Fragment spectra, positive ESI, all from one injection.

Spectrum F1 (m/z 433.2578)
85.0290;100.0 (C4H5O2+)
257.1897;48.6 (C18H25O+)
433.2563;36.4 (C25H37O6+ precursor)
173.1325;29.2 (C13H17+)
141.0546;24.9 (C7H9O3+)
159.1168;24.2 (C12H15+)
131.0857;23.2 (C10H11+)
145.1011;21.0 (C11H13+)
117.0701;20.4 (C9H9+)
239.1792;19.9 (C18H23+)
-> Composition C25H37O6+; not identified further. Elutes at 565 s.

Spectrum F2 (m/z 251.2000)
81.0705;100.0 (C6H9+)
95.0860;72.2 (C7H11+)
251.2006;33.0 (C16H27O2+ precursor)
109.1015;28.7 (C8H13+)
137.0598;27.7 (C8H9O2+)
93.0703;26.3 (C7H9+)
149.0961;23.2 (C10H13O+)
109.0651;22.6 (C7H9O+)
121.1013;20.9
79.0548;19.5 (C6H7+)
-> Composition C16H27O2+; not identified further. Elutes at 562 s.

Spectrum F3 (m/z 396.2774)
378.2670;100.0 (C19H40NO4S+)
360.2564;63.7 (C19H38NO3S+)
124.0064;32.8 (C2H6NO3S+)
396.2791;32.7 (C19H42NO5S+ precursor)
278.2840;27.5
150.0220;10.1 (C4H8NO3S+)
304.2347;9.8
95.0859;7.2 (C7H11+)
138.0221;6.9 (C3H8NO3S+)
154.0170;6.6 (C3H8NO4S+)
-> C19H42NO5S+; most likely C19H41NO5S as [M+H]+. No structure assigned. Class: Organic sulfonic acids and derivatives. Elutes at 589 s.
Ranked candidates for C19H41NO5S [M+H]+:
  CCCCCCCCCCCCCCC(O)CC(O)C(N)CS(=O)(=O)O (in silico) (0.15)
  CCCCCCCCCCCCCCCC(O)C(O)C(N)CS(=O)(=O)O (in silico) (0.05)
  not listed (0.80)

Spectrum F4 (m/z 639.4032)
639.4018;100.0 (C42H55O5+ precursor)
485.3044;10.4 (C33H41O3+)
109.1016;10.4 (C8H13+)
149.0959;9.3 (C10H13O+)
621.3888;8.4
547.3387;6.5
121.1016;4.7
119.0857;4.7 (C9H11+)
105.0702;3.3 (C8H9+)
145.1013;3.3 (C11H13+)
-> Composition C42H55O5+; not identified further. Another ion of the same compound would help confirm this. Elutes at 628 s.

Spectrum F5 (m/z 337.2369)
337.2369;100.0 (C20H33O4+ precursor)
319.2266;49.5 (C20H31O3+)
320.2946;41.6
95.0860;4.9 (C7H11+)
81.0705;4.9 (C6H9+)
277.2159;4.7 (C18H29O2+)
111.0443;4.2 (C6H7O2+)
151.0753;3.9 (C9H11O2+)
291.2315;3.8 (C19H31O2+)
93.0704;3.7 (C7H9+)
-> Composition C20H33O4+; not identified further. Elutes at 595 s.
Ranked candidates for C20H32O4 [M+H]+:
  Bicyclo Prostaglandin E1, CCCCC1C(=O)CCC2C(CCCCCCC(=O)O)C(=O)CC12 (0.06)
  18-(3-hydroxyoxiren-2-yl)octadeca-15,17-dienoic acid, O=C(O)CCCCCCCCCCCCCC=CC=CC1=C(O)O1 (0.03)
  not listed (0.91)

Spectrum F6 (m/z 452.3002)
85.0289;100.0 (C4H5O2+)
161.1323;52.7 (C12H17+)
175.1480;38.9 (C13H19+)
241.1948;38.9 (C18H25+)
119.0857;37.7 (C9H11+)
259.2054;32.3 (C18H27O+)
141.0545;29.3 (C7H9O3+)
133.1012;28.6
91.0547;27.1 (C7H7+)
105.0702;27.1 (C8H9+)
-> Composition C25H42NO6+; not identified further. Class: Glycerolipids. Elutes at 632 s.

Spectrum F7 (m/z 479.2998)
303.2315;100.0 (C20H31O2+)
151.1116;53.7 (C10H15O+)
479.2999;29.3 (C27H43O7+ precursor)
85.0289;16.9 (C4H5O2+)
275.2367;12.0 (C19H31O+)
177.1273;9.6 (C12H17O+)
149.0960;7.6 (C10H13O+)
321.2421;6.0 (C20H33O3+)
163.1116;5.9 (C11H15O+)
87.0445;4.4 (C4H7O2+)
-> Composition C27H43O7+; not identified further. Elutes at 604 s.

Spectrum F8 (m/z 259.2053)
259.2055;100.0 (C18H27O+ precursor)
241.1949;61.0 (C18H25+)
105.0702;46.6 (C8H9+)
175.1481;31.9 (C13H19+)
161.1324;24.5 (C12H17+)
171.1168;21.5 (C13H15+)
159.1168;17.2 (C12H15+)
147.1168;16.5 (C11H15+)
173.1324;16.2 (C13H17+)
133.1012;15.9
-> Composition C18H27O+; not identified further. Class: Fatty Acyls. Elutes at 579 s.

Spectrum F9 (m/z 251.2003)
81.0704;100.0 (C6H9+)
95.0859;79.5 (C7H11+)
109.1014;51.8 (C8H13+)
251.2005;50.9 (C16H27O2+ precursor)
123.1169;33.4 (C9H15+)
121.1013;32.2
135.1168;29.8 (C10H15+)
93.0703;28.0 (C7H9+)
107.0858;23.5 (C8H11+)
79.0548;17.5 (C6H7+)
-> Composition C16H27O2+; not identified further. Class: Fatty Acyls. Elutes at 633 s.

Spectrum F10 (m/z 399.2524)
109.1014;100.0 (C8H13+)
173.0959;11.6 (C12H13O+)
201.1272;9.5 (C14H17O+)
229.1221;9.0 (C15H17O2+)
159.0803;7.1 (C11H11O+)
172.1080;7.0
119.0857;6.4 (C9H11+)
147.0802;5.9 (C10H11O+)
95.0495;5.3 (C6H7O+)
211.1116;3.9
-> Composition C25H35O4+; not identified further. Class: Prenol lipids. Elutes at 587 s.

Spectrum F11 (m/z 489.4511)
95.0860;100.0 (C7H11+)
81.0705;82.1 (C6H9+)
109.1015;60.4 (C8H13+)
97.1016;34.7 (C7H13+)
123.1170;32.3 (C9H15+)
83.0861;29.1 (C6H11+)
121.1014;27.1
417.4090;24.2 (C29H53O+)
135.1169;23.5 (C10H15+)
111.1171;15.5 (C8H15+)
-> C29H61O5+; most likely C29H60O5 as [M+H]+. No structure assigned. Class: Fatty Acyls. Elutes at 622 s.

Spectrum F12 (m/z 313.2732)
313.2735;100.0 (C19H37O3+ precursor)
95.0859;30.4 (C7H11+)
85.1017;22.2 (C6H13+)
81.0704;18.0 (C6H9+)
109.1014;15.1 (C8H13+)
83.0861;14.5 (C6H11+)
97.1016;9.0 (C7H13+)
257.2473;8.6 (C16H33O2+)
123.1170;6.6 (C9H15+)
103.0757;4.3 (C5H11O2+)
-> Composition C19H37O3+; not identified further. Class: Glycerolipids. Elutes at 596 s.

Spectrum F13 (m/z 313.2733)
313.2736;100.0 (C19H37O3+ precursor)
95.0860;28.9 (C7H11+)
85.1017;23.3 (C6H13+)
81.0705;18.7 (C6H9+)
109.1015;15.3 (C8H13+)
83.0861;14.5 (C6H11+)
97.1016;9.0 (C7H13+)
257.2473;8.8 (C16H33O2+)
123.1170;7.1 (C9H15+)
89.0602;4.6
-> Composition C19H37O3+; not identified further. Class: Glycerolipids. Elutes at 623 s.

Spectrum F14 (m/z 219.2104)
121.1013;100.0
219.2104;82.3 (C16H27+ precursor)
135.1168;70.0 (C10H15+)
93.0703;42.4 (C7H9+)
81.0704;39.2 (C6H9+)
107.0858;38.5 (C8H11+)
95.0860;30.6 (C7H11+)
79.0548;28.7 (C6H7+)
149.1325;25.3 (C11H17+)
109.1015;13.7 (C8H13+)
-> Composition C16H27+; not identified further. Possibly formed in the source. Elutes at 602 s.

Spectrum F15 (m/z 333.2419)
333.2421;100.0 (C21H33O3+ precursor)
105.0702;93.4 (C8H9+)
241.1949;48.8 (C18H25+)
175.1480;32.0 (C13H19+)
133.1012;30.6
119.0857;28.0 (C9H11+)
91.0547;27.8 (C7H7+)
171.1167;26.8 (C13H15+)
93.0703;24.7 (C7H9+)
81.0704;24.0 (C6H9+)
-> Composition C21H33O3+; not identified further. Elutes at 580 s.

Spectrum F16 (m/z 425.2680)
109.1015;100.0 (C8H13+)
407.2579;17.1 (C27H35O3+)
135.0804;16.9 (C9H11O+)
95.0496;16.0 (C6H7O+)
105.0702;15.6 (C8H9+)
159.0804;14.1 (C11H11O+)
119.0857;12.6 (C9H11+)
145.1012;9.8 (C11H13+)
227.1429;8.0 (C16H19O+)
81.0705;7.7 (C6H9+)
-> Composition C27H37O4+; not identified further. Class: Prenol lipids. Elutes at 608 s.

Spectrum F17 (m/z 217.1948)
217.1951;100.0 (C16H25+ precursor)
133.1013;30.8
161.1325;28.2 (C12H17+)
135.1169;27.4 (C10H15+)
121.1014;24.2
147.1168;19.8 (C11H15+)
119.0857;18.3 (C9H11+)
95.0860;17.5 (C7H11+)
81.0705;16.0 (C6H9+)
93.0704;15.8 (C7H9+)
-> Composition C16H25+; not identified further. Elutes at 581 s.

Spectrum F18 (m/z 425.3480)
109.1014;100.0 (C8H13+)
425.3480;23.5 (C23H45N4O3+ precursor)
172.1077;14.0 (C7H14N3O2+)
159.0802;12.4 (C11H11O+)
105.0701;10.0 (C8H9+)
135.0803;9.8 (C9H11O+)
119.0856;9.5 (C9H11+)
95.0495;8.8 (C6H7O+)
81.0703;6.2 (C6H9+)
227.1426;5.6 (C16H19O+)
-> Best formula C23H44N4O3 as [M+H]+; not identified further. Elutes at 597 s.

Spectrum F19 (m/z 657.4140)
149.0961;100.0 (C10H13O+)
109.1015;94.8 (C8H13+)
147.0804;22.4 (C10H11O+)
121.1014;20.1
119.0857;19.6 (C9H11+)
215.1431;14.7 (C15H19O+)
145.1013;12.8 (C11H13+)
157.1012;11.2 (C12H13+)
197.1325;10.9 (C15H17+)
169.1013;10.1 (C13H13+)
-> Composition C42H57O6+; not identified further. Class: Prenol lipids. Elutes at 630 s.
Ranked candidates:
  CC(=O)OC1CC(C)(C)C(=C=CC(=CC=CC(C)=CC=CC=C(C)C=CC=C(C)C(=O)CC23OC2(C)CC(O)CC3(C)C)CO)C(C)(O)C1 as [M+H-H2O]+ (0.23)
  CC(=O)OC1CC(C)(C)C(=C=CC(C)=CC=CC(C)=CC=CC=C(C)C=CC=C(C#CC23OC2(C)CC(O)CC3(C)C)CO)C(C)(O)C1 as [M+H]+ (0.04)
  not listed (0.73)

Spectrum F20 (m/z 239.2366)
95.0860;100.0 (C7H11+)
81.0705;63.5 (C6H9+)
85.1017;44.5 (C6H13+)
109.1015;40.7 (C8H13+)
83.0861;35.4 (C6H11+)
97.1016;16.3 (C7H13+)
123.1169;13.4 (C9H15+)
79.0548;3.6
137.1326;3.2
85.0654;2.6
-> Composition C16H31O+; not identified further. Class: Fatty Acyls. Elutes at 626 s.

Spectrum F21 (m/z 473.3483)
473.3482;100.0 (C27H45N4O3+ precursor)
172.1080;33.3 (C7H14N3O2+)
130.0864;12.5 (C6H12NO2+)
112.0872;9.2 (C5H10N3+)
456.3225;6.3 (C27H42N3O3+)
91.0547;5.7 (C7H7+)
93.0704;5.4 (C7H9+)
131.0856;4.9 (C10H11+)
79.0548;4.4 (C6H7+)
115.0869;4.1 (C5H11N2O+)
-> C27H45N4O3+; most likely C27H44N4O3 as [M+H]+. No structure assigned. Class: Carboxylic acids and derivatives. Elutes at 594 s.

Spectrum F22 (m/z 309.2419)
309.2430;100.0 (C19H33O3+ precursor)
95.0860;76.1 (C7H11+)
81.0704;69.4 (C6H9+)
109.1014;44.9 (C8H13+)
137.0597;25.7 (C8H9O2+)
93.0703;24.0 (C7H9+)
135.1168;23.3 (C10H15+)
217.1950;21.7 (C16H25+)
133.1013;21.6
121.1013;21.3
-> Composition C19H33O3+; not identified further. Elutes at 587 s.

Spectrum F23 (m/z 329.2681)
121.1013;100.0
135.1168;82.3 (C10H15+)
219.2106;81.7 (C16H27+)
81.0705;74.9 (C6H9+)
237.2211;58.3 (C16H29O+)
95.0860;57.9 (C7H11+)
311.2578;52.7 (C19H35O3+)
83.0861;50.6 (C6H11+)
97.1016;40.2 (C7H13+)
149.1324;37.9 (C11H17+)
-> Composition C19H37O4+; not identified further. Class: Glycerolipids. Elutes at 571 s.

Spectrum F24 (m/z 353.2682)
261.2210;100.0 (C18H29O+)
81.0704;93.0 (C6H9+)
243.2104;89.3 (C18H27+)
95.0859;83.4 (C7H11+)
93.0703;74.0 (C7H9+)
121.1013;72.0
135.1168;59.2 (C10H15+)
107.0858;57.8 (C8H11+)
163.1480;49.4 (C12H19+)
79.0548;44.4 (C6H7+)
-> Composition C21H37O4+; not identified further. Class: Fatty Acyls. Elutes at 599 s.

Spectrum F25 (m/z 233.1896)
233.1898;100.0 (C16H25O+ precursor)
215.1793;80.2 (C16H23+)
135.1168;39.8 (C10H15+)
149.1324;37.3 (C11H17+)
93.0703;31.3 (C7H9+)
121.1013;24.6
131.0856;23.0 (C10H11+)
107.0858;21.7 (C8H11+)
79.0548;21.0 (C6H7+)
173.1324;20.5 (C13H17+)
-> Composition C16H25O+; not identified further. Elutes at 566 s.

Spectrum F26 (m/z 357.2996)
121.1013;100.0
95.0859;91.2 (C7H11+)
135.1168;87.7 (C10H15+)
339.2891;79.6 (C21H39O3+)
81.0704;76.6 (C6H9+)
247.2418;75.2 (C18H31+)
265.2523;69.7 (C18H33O+)
83.0861;60.6 (C6H11+)
109.1014;54.5 (C8H13+)
97.1016;50.9 (C7H13+)
-> MG 18:1, C21H40O4, [M+H]+ (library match). (monoacylglycerol). Elutes at 632 s.

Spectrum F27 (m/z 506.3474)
222.1335;100.0 (C9H20NO5+)
506.3475;69.3 (C29H48NO6+ precursor)
86.0970;24.4 (C5H12N+)
217.1953;7.9 (C16H25+)
235.2056;7.5 (C16H27O+)
95.0860;5.2 (C7H11+)
81.0704;4.8 (C6H9+)
148.0967;4.6 (C6H14NO3+)
419.2766;4.4
488.3379;4.2 (C29H46NO5+)
-> Tentative composition C29H48NO6+. Elutes at 594 s.

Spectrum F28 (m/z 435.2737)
85.0289;100.0 (C4H5O2+)
259.2055;99.5 (C18H27O+)
161.1324;97.1 (C12H17+)
241.1949;70.2 (C18H25+)
175.1481;62.2 (C13H19+)
147.1168;43.7 (C11H15+)
119.0857;43.6 (C9H11+)
133.1012;35.8
105.0702;26.7 (C8H9+)
91.0546;25.2 (C7H7+)
-> Composition C25H39O6+; not identified further. Elutes at 630 s.

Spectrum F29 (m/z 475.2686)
85.0290;100.0 (C4H5O2+)
147.1168;97.0 (C11H15+)
189.1273;67.2 (C13H17O+)
105.0702;45.8 (C8H9+)
141.0546;37.9 (C7H9O3+)
91.0547;37.6 (C7H7+)
119.0857;37.5 (C9H11+)
281.1898;30.6 (C20H25O+)
133.0649;28.9 (C9H9O+)
457.2586;24.3 (C27H37O6+)
-> Composition C27H39O7+; not identified further. Elutes at 564 s.

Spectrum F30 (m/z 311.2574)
311.2577;100.0 (C19H35O3+ precursor)
81.0704;42.6 (C6H9+)
95.0860;37.3 (C7H11+)
83.0861;36.3 (C6H11+)
121.1013;31.4
97.1016;30.6 (C7H13+)
135.1168;25.9 (C10H15+)
93.0703;17.0 (C7H9+)
237.2209;16.7 (C16H29O+)
109.1015;15.1 (C8H13+)
-> Composition C19H35O3+; not identified further. Class: Glycerolipids. Elutes at 606 s.

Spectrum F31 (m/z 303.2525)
285.2422;100.0 (C17H33O3+)
95.0860;92.6 (C7H11+)
85.1017;52.7 (C6H13+)
81.0704;49.9 (C6H9+)
109.1015;47.0 (C8H13+)
211.2055;31.1 (C14H27O+)
123.1170;24.5 (C9H15+)
97.1016;22.2 (C7H13+)
83.0861;18.0 (C6H11+)
111.1171;16.6 (C8H15+)
-> [M+H]+ of C17H34O4. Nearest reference: MG 14:0; the fit is partial. The spectrum gives chain length, not branching or attachment site. (monoacylglycerol). Elutes at 591 s.

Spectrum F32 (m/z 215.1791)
215.1794;100.0 (C16H23+ precursor)
159.1168;25.4 (C12H15+)
173.1325;25.2 (C13H17+)
131.0856;24.7 (C10H11+)
145.1012;18.8 (C11H13+)
133.1012;13.5
117.0701;8.6 (C9H9+)
187.1482;7.8 (C14H19+)
119.0857;7.7 (C9H11+)
147.1168;7.7 (C11H15+)
-> Composition C16H23+; not identified further. Elutes at 558 s.

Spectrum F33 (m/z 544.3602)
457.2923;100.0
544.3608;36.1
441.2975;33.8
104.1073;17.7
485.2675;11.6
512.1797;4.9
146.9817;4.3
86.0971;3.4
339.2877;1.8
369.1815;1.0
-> No confident match or formula. Elutes at 614 s.

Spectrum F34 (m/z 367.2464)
367.2461;100.0 (C21H35O5+ precursor)
275.2004;41.9 (C18H27O2+)
151.1117;19.5 (C10H15O+)
149.0961;11.8 (C10H13O+)
247.2054;11.0
177.1276;4.0 (C12H17O+)
107.0859;3.4 (C8H11+)
95.0861;3.3 (C7H11+)
81.0705;3.1 (C6H9+)
93.0703;2.9 (C7H9+)
-> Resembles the [M+H-H2O]+ spectrum of FA 18:2;O3 (m/z 311.2217); the precursor differs by +C3H4O. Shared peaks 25, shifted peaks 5. That gives C21H35O5+. The link is tentative. Elutes at 557 s.

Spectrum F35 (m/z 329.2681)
121.1013;100.0
135.1168;87.2 (C10H15+)
219.2106;79.7 (C16H27+)
81.0704;75.1 (C6H9+)
95.0860;62.7 (C7H11+)
311.2577;62.0 (C19H35O3+)
237.2211;61.2 (C16H29O+)
83.0860;51.5 (C6H11+)
97.1016;44.0 (C7H13+)
149.1324;37.1 (C11H17+)
-> Composition C19H37O4+; not identified further. Class: Glycerolipids. Elutes at 601 s.

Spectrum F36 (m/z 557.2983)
313.2736;100.0 (C19H37O3+)
95.0860;25.8 (C7H11+)
239.2368;24.1 (C16H31O+)
81.0705;15.8 (C6H9+)
109.1015;15.4 (C8H13+)
85.1017;15.1 (C6H13+)
83.0861;13.5 (C6H11+)
123.1170;8.3 (C9H15+)
97.1016;7.9 (C7H13+)
257.2474;7.3 (C16H33O2+)
-> C25H49O11S+; most likely C25H48O11S as [M+H]+. No structure assigned. Class: Glycerolipids. Elutes at 607 s.

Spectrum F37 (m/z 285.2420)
285.2429;100.0 (C17H33O3+ precursor)
95.0860;31.5 (C7H11+)
85.1017;19.3 (C6H13+)
81.0705;17.6 (C6H9+)
109.1015;15.6 (C8H13+)
229.2163;11.4 (C14H29O2+)
123.1170;8.1 (C9H15+)
97.1016;7.7 (C7H13+)
211.2054;7.1 (C14H27O+)
83.0861;6.4 (C6H11+)
-> Composition C17H33O3+; not identified further. Co-elutes with F31, which gives this ion as a fragment: possibly formed in the source. Elutes at 592 s.

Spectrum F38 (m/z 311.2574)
311.2578;100.0 (C19H35O3+ precursor)
81.0705;38.6 (C6H9+)
83.0861;33.7 (C6H11+)
95.0860;31.4 (C7H11+)
97.1016;25.4 (C7H13+)
121.1013;25.0
135.1169;21.0 (C10H15+)
93.0703;15.7 (C7H9+)
109.1015;13.3 (C8H13+)
107.0858;12.4 (C8H11+)
-> Composition C19H35O3+; not identified further. Class: Glycerolipids. Elutes at 572 s.

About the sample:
Source given for the study: environmental samples
Mass spectrometer: Q Exactive
Preparation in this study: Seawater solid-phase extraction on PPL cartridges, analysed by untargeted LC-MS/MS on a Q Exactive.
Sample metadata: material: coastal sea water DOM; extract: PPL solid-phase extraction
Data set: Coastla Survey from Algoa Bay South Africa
